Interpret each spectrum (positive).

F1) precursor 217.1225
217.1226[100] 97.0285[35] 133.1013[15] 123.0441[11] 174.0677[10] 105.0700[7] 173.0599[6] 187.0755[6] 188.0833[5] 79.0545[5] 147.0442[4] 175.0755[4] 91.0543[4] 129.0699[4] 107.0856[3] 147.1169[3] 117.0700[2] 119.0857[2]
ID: Ion formula C14H17O2+; adduct and structure open. (p = 1.00). It comes off at 575 s.
Peaks: m/z 217.1226 precursor; m/z 188.0833 C12H12O2+•; m/z 187.0755 C12H11O2+ (loss of C2H6); m/z 175.0755 C11H11O2+ (loss of C3H6); m/z 174.0677 C11H10O2+•; m/z 173.0599 C11H9O2+ (loss of C3H8); m/z 147.1169 C11H15+ (loss of C3H2O2); m/z 147.0442 C9H7O2+ (loss of C5H10); m/z 133.1013 C10H13+ (loss of C4H4O2); m/z 129.0699 C10H9+ (loss of C4H8O2); m/z 123.0441 C7H7O2+ (loss of C7H10); m/z 119.0857 C9H11+ (loss of C5H6O2); m/z 117.0700 C9H9+; m/z 107.0856 C8H11+; m/z 105.0700 C8H9+; m/z 97.0285 C5H5O2+; m/z 91.0543 C7H7+; m/z 79.0545 C6H7+

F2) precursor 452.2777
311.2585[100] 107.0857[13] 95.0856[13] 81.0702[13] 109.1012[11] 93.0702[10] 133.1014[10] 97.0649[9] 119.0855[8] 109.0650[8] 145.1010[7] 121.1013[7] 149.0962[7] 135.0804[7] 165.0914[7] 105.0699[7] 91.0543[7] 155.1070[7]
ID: Fragments are those of a lysophosphatidylethanolamine. Mass fits LPE 16:1, C21H42NO7P, as [M+H]+. It comes off at 579 s.
Peaks: m/z 311.2585 C19H35O3+; m/z 165.0914 C10H13O2+; m/z 155.1070 C9H15O2+; m/z 149.0962 C10H13O+; m/z 145.1010 C11H13+; m/z 135.0804 C9H11O+; m/z 133.1014 C10H13+; m/z 121.1013 C9H13+; m/z 119.0855 C9H11+; m/z 109.1012 C8H13+; m/z 109.0650 C7H9O+; m/z 107.0857 C8H11+; m/z 105.0699 C8H9+; m/z 97.0649 C6H9O+; m/z 95.0856 C7H11+; m/z 93.0702 C7H9+; m/z 91.0543 C7H7+; m/z 81.0702 C6H9+

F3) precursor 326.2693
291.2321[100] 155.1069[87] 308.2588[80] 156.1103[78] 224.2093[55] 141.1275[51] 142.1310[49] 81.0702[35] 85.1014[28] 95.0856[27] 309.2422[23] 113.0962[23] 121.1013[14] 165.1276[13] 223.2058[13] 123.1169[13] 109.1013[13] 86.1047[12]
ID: Ion formula C19H36NO3+; adduct and structure open. (p = 1.00). It comes off at 579 s.
Peaks: m/z 309.2422 C19H33O3+ (loss of NH3); m/z 308.2588 C19H34NO2+ (loss of H2O); m/z 291.2321 C19H31O2+ (loss of H2O + NH3); m/z 223.2058 C15H27O+; m/z 165.1276 C11H17O+; m/z 155.1069 C9H15O2+; m/z 141.1275 C9H17O+; m/z 123.1169 C9H15+; m/z 121.1013 C9H13+; m/z 113.0962 C7H13O+; m/z 109.1013 C8H13+; m/z 95.0856 C7H11+; m/z 85.1014 C6H13+; m/z 81.0702 C6H9+

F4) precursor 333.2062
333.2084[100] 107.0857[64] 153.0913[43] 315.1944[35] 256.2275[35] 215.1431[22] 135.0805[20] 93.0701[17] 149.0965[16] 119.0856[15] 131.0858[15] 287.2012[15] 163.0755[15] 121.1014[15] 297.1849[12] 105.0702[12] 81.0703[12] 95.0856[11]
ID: Ion formula C20H29O4+; adduct and structure open. (p = 1.00). It comes off at 580 s.
Peaks: m/z 333.2084 precursor; m/z 297.1849 C20H25O2+ (loss of 2 H2O); m/z 287.2012 C19H27O2+ (loss of CH2O2); m/z 215.1431 C15H19O+; m/z 163.0755 C10H11O2+; m/z 153.0913 C9H13O2+; m/z 149.0965 C10H13O+; m/z 135.0805 C9H11O+; m/z 131.0858 C10H11+; m/z 121.1014 C9H13+; m/z 119.0856 C9H11+; m/z 107.0857 C8H11+; m/z 105.0702 C8H9+; m/z 95.0856 C7H11+; m/z 93.0701 C7H9+; m/z 81.0703 C6H9+

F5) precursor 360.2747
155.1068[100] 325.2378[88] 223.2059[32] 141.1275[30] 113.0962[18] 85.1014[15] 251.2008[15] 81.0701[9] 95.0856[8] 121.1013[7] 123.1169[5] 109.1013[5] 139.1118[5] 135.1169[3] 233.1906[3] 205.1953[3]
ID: Ion formula C19H38NO5+; adduct and structure open. (p = 1.00). It comes off at 580 s.
Peaks: m/z 325.2378 C19H33O4+ (loss of H2O + NH3); m/z 251.2008 C16H27O2+; m/z 223.2059 C15H27O+; m/z 155.1068 C9H15O2+; m/z 141.1275 C9H17O+; m/z 139.1118 C9H15O+; m/z 123.1169 C9H15+; m/z 121.1013 C9H13+; m/z 113.0962 C7H13O+; m/z 109.1013 C8H13+; m/z 95.0856 C7H11+; m/z 85.1014 C6H13+; m/z 81.0701 C6H9+

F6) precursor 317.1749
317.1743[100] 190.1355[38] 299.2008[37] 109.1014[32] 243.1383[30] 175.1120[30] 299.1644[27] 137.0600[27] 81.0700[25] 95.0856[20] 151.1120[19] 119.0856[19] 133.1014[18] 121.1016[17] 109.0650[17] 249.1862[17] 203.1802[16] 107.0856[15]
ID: Ion formula C19H25O4+; adduct and structure open. (p = 1.00). It comes off at 585 s.
Peaks: m/z 317.1743 precursor; m/z 299.1644 C19H23O3+ (loss of H2O); m/z 243.1383 C16H19O2+ (loss of C3H6O2); m/z 203.1802 C15H23+; m/z 190.1355 C13H18O+•; m/z 175.1120 C12H15O+; m/z 151.1120 C10H15O+; m/z 137.0600 C8H9O2+; m/z 133.1014 C10H13+; m/z 121.1016 C9H13+; m/z 119.0856 C9H11+; m/z 109.1014 C8H13+; m/z 109.0650 C7H9O+; m/z 107.0856 C8H11+; m/z 95.0856 C7H11+; m/z 81.0700 C6H9+

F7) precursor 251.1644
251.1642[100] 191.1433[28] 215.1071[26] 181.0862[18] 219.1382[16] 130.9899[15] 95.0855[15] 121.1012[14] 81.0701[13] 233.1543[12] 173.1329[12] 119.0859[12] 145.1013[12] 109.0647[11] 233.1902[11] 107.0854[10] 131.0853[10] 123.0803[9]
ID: Ion formula C15H23O3+; adduct and structure open. (p = 0.99). It comes off at 587 s.
Peaks: m/z 251.1642 precursor; m/z 233.1543 C15H21O2+ (loss of H2O); m/z 219.1382 C14H19O2+ (loss of CH4O); m/z 191.1433 C13H19O+ (loss of C2H4O2); m/z 181.0862 C10H13O3+ (loss of C5H10); m/z 173.1329 C13H17+ (loss of C2H6O3); m/z 145.1013 C11H13+; m/z 131.0853 C10H11+; m/z 123.0803 C8H11O+; m/z 121.1012 C9H13+; m/z 119.0859 C9H11+; m/z 109.0647 C7H9O+; m/z 107.0854 C8H11+; m/z 95.0855 C7H11+; m/z 81.0701 C6H9+

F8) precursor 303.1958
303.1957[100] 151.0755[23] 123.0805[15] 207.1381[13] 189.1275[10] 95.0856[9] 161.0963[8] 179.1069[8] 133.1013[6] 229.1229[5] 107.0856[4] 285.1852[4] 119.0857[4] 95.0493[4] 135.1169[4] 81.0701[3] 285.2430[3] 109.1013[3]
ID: Ion formula C19H27O3+; adduct and structure open. (p = 1.00). It comes off at 587 s.
Peaks: m/z 303.1957 precursor; m/z 285.1852 C19H25O2+ (loss of H2O); m/z 229.1229 C15H17O2+ (loss of C4H10O); m/z 207.1381 C13H19O2+ (loss of C6H8O); m/z 189.1275 C13H17O+; m/z 179.1069 C11H15O2+; m/z 161.0963 C11H13O+; m/z 151.0755 C9H11O2+; m/z 135.1169 C10H15+; m/z 133.1013 C10H13+; m/z 123.0805 C8H11O+; m/z 119.0857 C9H11+; m/z 109.1013 C8H13+; m/z 107.0856 C8H11+; m/z 95.0856 C7H11+; m/z 95.0493 C6H7O+; m/z 81.0701 C6H9+

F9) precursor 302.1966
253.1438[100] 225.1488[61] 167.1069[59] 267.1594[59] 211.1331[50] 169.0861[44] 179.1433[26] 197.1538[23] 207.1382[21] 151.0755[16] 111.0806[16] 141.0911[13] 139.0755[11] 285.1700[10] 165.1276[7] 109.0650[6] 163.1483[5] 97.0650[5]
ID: Ion formula C15H28NO5+; adduct and structure open. (p = 1.00). It comes off at 592 s.
Peaks: m/z 285.1700 C15H25O5+ (loss of NH3); m/z 267.1594 C15H23O4+ (loss of H2O + NH3); m/z 253.1438 C14H21O4+ (loss of CH7NO); m/z 225.1488 C13H21O3+ (loss of C2H7NO2); m/z 211.1331 C12H19O3+ (loss of C3H9NO2); m/z 207.1382 C13H19O2+ (loss of C2H9NO3); m/z 197.1538 C12H21O2+; m/z 179.1433 C12H19O+; m/z 169.0861 C9H13O3+; m/z 167.1069 C10H15O2+; m/z 165.1276 C11H17O+; m/z 163.1483 C12H19+; m/z 151.0755 C9H11O2+; m/z 141.0911 C8H13O2+; m/z 139.0755 C8H11O2+; m/z 111.0806 C7H11O+; m/z 109.0650 C7H9O+; m/z 97.0650 C6H9O+

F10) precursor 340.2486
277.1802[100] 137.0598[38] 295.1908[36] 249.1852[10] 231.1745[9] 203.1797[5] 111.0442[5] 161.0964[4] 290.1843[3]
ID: Ion formula C19H34NO4+; adduct and structure open. (p = 1.00). It comes off at 594 s.
Peaks: m/z 295.1908 C17H27O4+ (loss of C2H7N); m/z 277.1802 C17H25O3+ (loss of C2H9NO); m/z 249.1852 C16H25O2+ (loss of C3H9NO2); m/z 231.1745 C16H23O+; m/z 203.1797 C15H23+; m/z 137.0598 C8H9O2+; m/z 111.0442 C6H7O2+

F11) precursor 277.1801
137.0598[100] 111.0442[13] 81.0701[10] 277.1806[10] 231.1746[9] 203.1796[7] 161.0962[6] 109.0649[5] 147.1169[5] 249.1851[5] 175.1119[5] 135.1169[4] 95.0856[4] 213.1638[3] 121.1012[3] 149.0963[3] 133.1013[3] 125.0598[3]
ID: Ion formula C17H25O3+; adduct and structure open. (p = 1.00). It comes off at 594 s.
Peaks: m/z 277.1806 precursor; m/z 249.1851 C16H25O2+ (loss of CO); m/z 231.1746 C16H23O+ (loss of CH2O2); m/z 203.1796 C15H23+ (loss of C2H2O3); m/z 175.1119 C12H15O+; m/z 161.0962 C11H13O+; m/z 147.1169 C11H15+; m/z 137.0598 C8H9O2+; m/z 111.0442 C6H7O2+; m/z 109.0649 C7H9O+; m/z 81.0701 C6H9+

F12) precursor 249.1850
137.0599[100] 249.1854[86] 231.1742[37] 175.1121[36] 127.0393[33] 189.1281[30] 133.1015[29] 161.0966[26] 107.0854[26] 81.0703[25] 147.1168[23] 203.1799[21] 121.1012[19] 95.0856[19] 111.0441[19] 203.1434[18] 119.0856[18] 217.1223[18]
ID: Ion formula C16H25O2+; adduct and structure open. (p = 0.99). It comes off at 595 s.
Peaks: m/z 249.1854 precursor; m/z 231.1742 C16H23O+ (loss of H2O); m/z 203.1799 C15H23+ (loss of CH2O2); m/z 203.1434 C14H19O+ (loss of C2H6O); m/z 189.1281 C13H17O+ (loss of C3H8O); m/z 175.1121 C12H15O+ (loss of C4H10O); m/z 161.0966 C11H13O+ (loss of C5H12O); m/z 147.1168 C11H15+; m/z 137.0599 C8H9O2+; m/z 133.1015 C10H13+; m/z 121.1012 C9H13+; m/z 119.0856 C9H11+; m/z 111.0441 C6H7O2+; m/z 107.0854 C8H11+; m/z 95.0856 C7H11+; m/z 81.0703 C6H9+

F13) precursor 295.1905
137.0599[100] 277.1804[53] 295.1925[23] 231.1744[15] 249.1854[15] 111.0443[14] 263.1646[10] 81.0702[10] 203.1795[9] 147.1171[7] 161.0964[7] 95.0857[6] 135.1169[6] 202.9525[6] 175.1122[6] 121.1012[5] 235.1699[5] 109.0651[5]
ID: Ion formula C17H27O4+; adduct and structure open. (p = 0.99). It comes off at 596 s.
Peaks: m/z 295.1925 precursor; m/z 277.1804 C17H25O3+ (loss of H2O); m/z 263.1646 C16H23O3+ (loss of CH4O); m/z 249.1854 C16H25O2+ (loss of CH2O2); m/z 235.1699 C15H23O2+ (loss of C2H4O2); m/z 231.1744 C16H23O+ (loss of CH2O2 + H2O); m/z 203.1795 C15H23+ (loss of C2H4O4); m/z 175.1122 C12H15O+; m/z 161.0964 C11H13O+; m/z 147.1171 C11H15+; m/z 137.0599 C8H9O2+; m/z 135.1169 C10H15+; m/z 121.1012 C9H13+; m/z 111.0443 C6H7O2+; m/z 109.0651 C7H9O+; m/z 95.0857 C7H11+; m/z 81.0702 C6H9+

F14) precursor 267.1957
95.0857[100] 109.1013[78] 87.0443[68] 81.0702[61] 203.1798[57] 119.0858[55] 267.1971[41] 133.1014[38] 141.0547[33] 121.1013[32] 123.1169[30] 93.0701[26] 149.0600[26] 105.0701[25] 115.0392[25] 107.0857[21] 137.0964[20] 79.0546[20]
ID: Ion formula C16H27O3+; adduct and structure open. (p = 0.99). It comes off at 596 s.
Peaks: m/z 267.1971 precursor; m/z 203.1798 C15H23+ (loss of CH2O2 + H2O); m/z 141.0547 C7H9O3+; m/z 137.0964 C9H13O+; m/z 133.1014 C10H13+; m/z 123.1169 C9H15+; m/z 121.1013 C9H13+; m/z 119.0858 C9H11+; m/z 115.0392 C5H7O3+; m/z 109.1013 C8H13+; m/z 107.0857 C8H11+; m/z 105.0701 C8H9+; m/z 95.0857 C7H11+; m/z 93.0701 C7H9+; m/z 87.0443 C4H7O2+; m/z 81.0702 C6H9+; m/z 79.0546 C6H7+

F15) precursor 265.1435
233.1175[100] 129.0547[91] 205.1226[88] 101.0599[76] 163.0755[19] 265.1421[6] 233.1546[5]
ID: Ion C15H21O4+, likely [M+H]+ of C15H20O4; structure open. (p = 0.99). It comes off at 601 s.
Peaks: m/z 265.1421 precursor; m/z 233.1175 C14H17O3+ (loss of CH4O); m/z 205.1226 C13H17O2+ (loss of C2H4O2); m/z 163.0755 C10H11O2+; m/z 129.0547 C6H9O3+; m/z 101.0599 C5H9O2+

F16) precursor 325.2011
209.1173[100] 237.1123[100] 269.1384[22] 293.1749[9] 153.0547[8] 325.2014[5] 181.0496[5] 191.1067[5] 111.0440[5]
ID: Ion formula probably C18H29O5+. (p = 0.84). It comes off at 601 s.
Peaks: m/z 325.2014 precursor; m/z 293.1749 C17H25O4+ (loss of CH4O); m/z 269.1384 C14H21O5+ (loss of C4H8); m/z 237.1123 C13H17O4+ (loss of C5H12O); m/z 209.1173 C12H17O3+; m/z 191.1067 C12H15O2+; m/z 181.0496 C9H9O4+; m/z 153.0547 C8H9O3+; m/z 111.0440 C6H7O2+

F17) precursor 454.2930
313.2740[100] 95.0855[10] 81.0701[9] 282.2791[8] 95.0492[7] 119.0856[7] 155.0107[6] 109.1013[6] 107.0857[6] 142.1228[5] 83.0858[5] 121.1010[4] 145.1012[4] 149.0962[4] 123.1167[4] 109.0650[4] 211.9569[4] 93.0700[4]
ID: Fragments are those of a lysophosphatidylethanolamine. Mass fits LPE 16:0, C21H44NO7P, as [M+H]+. It comes off at 601 s.
Peaks: m/z 313.2740 C19H37O3+; m/z 282.2791 C18H36NO+; m/z 155.0107 C3H8O5P+; m/z 149.0962 C10H13O+; m/z 145.1012 C11H13+; m/z 142.1228 C8H16NO+; m/z 123.1167 C9H15+; m/z 121.1010 C9H13+; m/z 119.0856 C9H11+; m/z 109.1013 C8H13+; m/z 109.0650 C7H9O+; m/z 107.0857 C8H11+; m/z 95.0855 C7H11+; m/z 95.0492 C6H7O+; m/z 83.0858 C6H11+; m/z 81.0701 C6H9+

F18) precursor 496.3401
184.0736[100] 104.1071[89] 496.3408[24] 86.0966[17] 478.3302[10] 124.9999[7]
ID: LPC 16:0, C24H50NO7P, [M+H]+; lysophosphatidylcholine by its class-specific fragments. It comes off at 604 s.
Peaks: m/z 496.3408 precursor; m/z 478.3302 C24H49NO6P+ (loss of H2O); m/z 184.0736 C5H15NO4P+; m/z 124.9999 C2H6O4P+; m/z 104.1071 C5H14NO+; m/z 86.0966 C5H12N+

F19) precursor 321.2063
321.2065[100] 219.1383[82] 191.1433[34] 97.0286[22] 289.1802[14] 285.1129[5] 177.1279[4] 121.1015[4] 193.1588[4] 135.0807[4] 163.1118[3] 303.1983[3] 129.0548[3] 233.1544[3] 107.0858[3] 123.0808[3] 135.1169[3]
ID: Ion formula C19H29O4+; adduct and structure open. (p = 1.00). It comes off at 604 s.
Peaks: m/z 321.2065 precursor; m/z 289.1802 C18H25O3+ (loss of CH4O); m/z 219.1383 C14H19O2+; m/z 193.1588 C13H21O+; m/z 191.1433 C13H19O+; m/z 177.1279 C12H17O+; m/z 163.1118 C11H15O+; m/z 135.0807 C9H11O+; m/z 121.1015 C9H13+; m/z 97.0286 C5H5O2+

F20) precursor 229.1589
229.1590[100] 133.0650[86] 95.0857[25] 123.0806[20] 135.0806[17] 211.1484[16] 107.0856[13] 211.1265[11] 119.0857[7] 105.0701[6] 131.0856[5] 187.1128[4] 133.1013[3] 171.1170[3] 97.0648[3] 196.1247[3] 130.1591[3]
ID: Ion formula C16H21O+; adduct and structure open. (p = 0.99). It comes off at 605 s.
Peaks: m/z 229.1590 precursor; m/z 211.1484 C16H19+ (loss of H2O); m/z 187.1128 C13H15O+ (loss of C3H6); m/z 135.0806 C9H11O+ (loss of C7H10); m/z 133.1013 C10H13+ (loss of C6H8O); m/z 133.0650 C9H9O+ (loss of C7H12); m/z 131.0856 C10H11+ (loss of C6H10O); m/z 123.0806 C8H11O+; m/z 119.0857 C9H11+; m/z 107.0856 C8H11+; m/z 105.0701 C8H9+; m/z 95.0857 C7H11+

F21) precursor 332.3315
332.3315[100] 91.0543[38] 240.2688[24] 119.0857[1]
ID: [M]+ of C23H42N: Benzyl-dimethyl-tetradecylammonium, CCCCCCCCCCCCCC[N+](C)(C)Cc1ccccc1, or an isomer much like it. Class: Benzene and substituted derivatives. (p = 0.99). It comes off at 608 s.
Peaks: m/z 332.3315 precursor; m/z 240.2688 C16H34N+ (loss of C7H8); m/z 91.0543 C7H7+
Structure candidates for C23H42N [M]+, most likely first: Benzyl-dimethyl-tetradecylammonium, CCCCCCCCCCCCCC[N+](C)(C)Cc1ccccc1: 99%; not listed: 1%

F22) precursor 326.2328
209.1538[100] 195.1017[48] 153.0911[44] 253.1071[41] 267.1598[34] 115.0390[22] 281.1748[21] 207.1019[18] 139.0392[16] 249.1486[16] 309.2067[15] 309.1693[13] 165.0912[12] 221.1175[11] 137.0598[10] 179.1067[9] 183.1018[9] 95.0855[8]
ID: Ion C18H32NO4+, likely [M+NH4]+ of C18H28O4; structure open. (p = 0.90). It comes off at 610 s.
Peaks: m/z 309.2067 C18H29O4+ (loss of NH3); m/z 281.1748 C16H25O4+ (loss of C2H7N); m/z 267.1598 C15H23O4+ (loss of C3H9N); m/z 249.1486 C15H21O3+ (loss of C3H11NO); m/z 209.1538 C13H21O2+; m/z 195.1017 C11H15O3+; m/z 183.1018 C10H15O3+; m/z 179.1067 C11H15O2+; m/z 165.0912 C10H13O2+; m/z 153.0911 C9H13O2+; m/z 139.0392 C7H7O3+; m/z 137.0598 C8H9O2+; m/z 115.0390 C5H7O3+; m/z 95.0855 C7H11+

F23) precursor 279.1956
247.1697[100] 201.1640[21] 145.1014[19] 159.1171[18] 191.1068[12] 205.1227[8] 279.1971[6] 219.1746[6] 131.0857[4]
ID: Ion formula C17H27O3+; adduct and structure open. (p = 1.00). It comes off at 616 s.
Peaks: m/z 279.1971 precursor; m/z 247.1697 C16H23O2+ (loss of CH4O); m/z 219.1746 C15H23O+ (loss of C2H4O2); m/z 205.1227 C13H17O2+ (loss of C4H10O); m/z 201.1640 C15H21+ (loss of C2H6O3); m/z 191.1068 C12H15O2+ (loss of C5H12O); m/z 159.1171 C12H15+; m/z 145.1014 C11H13+

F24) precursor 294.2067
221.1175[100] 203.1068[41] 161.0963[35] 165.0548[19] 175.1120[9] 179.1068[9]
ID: Ion formula C17H28NO3+; adduct and structure open. Class: Benzene and substituted derivatives. (p = 1.00). It comes off at 617 s.
Peaks: m/z 221.1175 C13H17O3+ (loss of C4H11N); m/z 179.1068 C11H15O2+; m/z 175.1120 C12H15O+; m/z 165.0548 C9H9O3+; m/z 161.0963 C11H13O+

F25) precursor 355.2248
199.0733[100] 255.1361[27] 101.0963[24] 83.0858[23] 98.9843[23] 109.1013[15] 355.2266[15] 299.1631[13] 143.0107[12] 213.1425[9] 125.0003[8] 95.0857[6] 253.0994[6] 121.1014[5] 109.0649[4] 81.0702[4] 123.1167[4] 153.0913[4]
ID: Ion C16H36O6P+, likely [M+H]+ of C16H35O6P; structure open. Class: Organic phosphoric acids and derivatives. (p = 0.96). It comes off at 617 s.
Peaks: m/z 355.2266 precursor; m/z 299.1631 C12H28O6P+ (loss of C4H8); m/z 255.1361 C10H24O5P+; m/z 199.0733 C6H16O5P+; m/z 143.0107 C2H8O5P+; m/z 125.0003 C2H6O4P+; m/z 123.1167 C9H15+; m/z 121.1014 C9H13+; m/z 109.1013 C8H13+; m/z 109.0649 C7H9O+; m/z 101.0963 C6H13O+; m/z 98.9843 H4O4P+; m/z 95.0857 C7H11+; m/z 83.0858 C6H11+; m/z 81.0702 C6H9+
Structure candidates for C16H35O6P [M+H]+, most likely first: CCCCOCCOP(=O)(OCCCC)OCCOCCCC (in silico): 22%; not listed: 78%

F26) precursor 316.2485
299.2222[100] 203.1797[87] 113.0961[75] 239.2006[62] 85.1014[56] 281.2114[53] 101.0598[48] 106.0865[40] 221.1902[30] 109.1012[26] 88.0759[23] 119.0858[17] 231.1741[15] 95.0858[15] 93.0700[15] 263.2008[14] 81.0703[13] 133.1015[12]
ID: Ion formula C17H34NO4+; adduct and structure open. (p = 1.00). It comes off at 620 s.
Peaks: m/z 299.2222 C17H31O4+ (loss of NH3); m/z 281.2114 C17H29O3+ (loss of H2O + NH3); m/z 263.2008 C17H27O2+ (loss of 2 H2O + NH3); m/z 239.2006 C15H27O2+ (loss of C2H7NO2); m/z 231.1741 C16H23O+ (loss of CH11NO3); m/z 221.1902 C15H25O+ (loss of C2H9NO3); m/z 203.1797 C15H23+; m/z 133.1015 C10H13+; m/z 119.0858 C9H11+; m/z 113.0961 C7H13O+; m/z 109.1012 C8H13+; m/z 101.0598 C5H9O2+; m/z 95.0858 C7H11+; m/z 93.0700 C7H9+; m/z 85.1014 C6H13+; m/z 81.0703 C6H9+

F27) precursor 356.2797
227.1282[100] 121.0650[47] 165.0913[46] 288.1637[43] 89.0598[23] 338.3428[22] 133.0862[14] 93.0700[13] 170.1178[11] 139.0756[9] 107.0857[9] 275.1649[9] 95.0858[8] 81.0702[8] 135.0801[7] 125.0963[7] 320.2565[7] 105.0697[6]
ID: Ion C20H38NO4+, likely [M+NH4]+ of C20H34O4; structure open. (p = 1.00). It comes off at 621 s.
Peaks: m/z 227.1282 C12H19O4+; m/z 170.1178 C9H16NO2+; m/z 165.0913 C10H13O2+; m/z 139.0756 C8H11O2+; m/z 135.0801 C9H11O+; m/z 125.0963 C8H13O+; m/z 121.0650 C8H9O+; m/z 107.0857 C8H11+; m/z 105.0697 C8H9+; m/z 95.0858 C7H11+; m/z 93.0700 C7H9+; m/z 81.0702 C6H9+
Structure candidates for C20H34O4 [M+NH4]+, most likely first: aphidicolin, CC1(CO)C(O)CCC2(C)C1CCC1CC3CC12CCC3(O)CO: 12%; not listed: 88%

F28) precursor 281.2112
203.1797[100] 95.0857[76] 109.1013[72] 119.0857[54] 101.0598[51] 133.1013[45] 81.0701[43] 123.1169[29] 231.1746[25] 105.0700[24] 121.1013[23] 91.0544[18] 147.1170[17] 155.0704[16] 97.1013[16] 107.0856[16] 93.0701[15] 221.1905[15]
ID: Ion formula C17H29O3+; adduct and structure open. (p = 1.00) Co-elutes with F26, which gives this ion as a fragment: possibly formed in the source. It comes off at 622 s.
Peaks: m/z 231.1746 C16H23O+ (loss of CH6O2); m/z 221.1905 C15H25O+ (loss of C2H4O2); m/z 203.1797 C15H23+ (loss of C2H6O3); m/z 155.0704 C8H11O3+; m/z 147.1170 C11H15+; m/z 133.1013 C10H13+; m/z 123.1169 C9H15+; m/z 121.1013 C9H13+; m/z 119.0857 C9H11+; m/z 109.1013 C8H13+; m/z 107.0856 C8H11+; m/z 105.0700 C8H9+; m/z 101.0598 C5H9O2+; m/z 97.1013 C7H13+; m/z 95.0857 C7H11+; m/z 93.0701 C7H9+; m/z 91.0544 C7H7+; m/z 81.0701 C6H9+

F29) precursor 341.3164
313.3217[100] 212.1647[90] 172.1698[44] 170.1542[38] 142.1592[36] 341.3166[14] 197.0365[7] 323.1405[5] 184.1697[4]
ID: Ion C20H41N2O2+, likely [M+H]+ of C20H40N2O2; structure open. (p = 0.99). It comes off at 623 s.
Peaks: m/z 341.3166 precursor; m/z 313.3217 C19H41N2O+ (loss of CO); m/z 212.1647 C12H22NO2+; m/z 184.1697 C11H22NO+; m/z 172.1698 C10H22NO+; m/z 170.1542 C10H20NO+; m/z 142.1592 C9H20N+

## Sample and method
Source given for the study: Ocean Environmental Samples
Instrument: Q Exactive
Method: Q Exactive LC-MS
Dataset: 220420 PlumesBlooms EnvMetabOrbi
Accession: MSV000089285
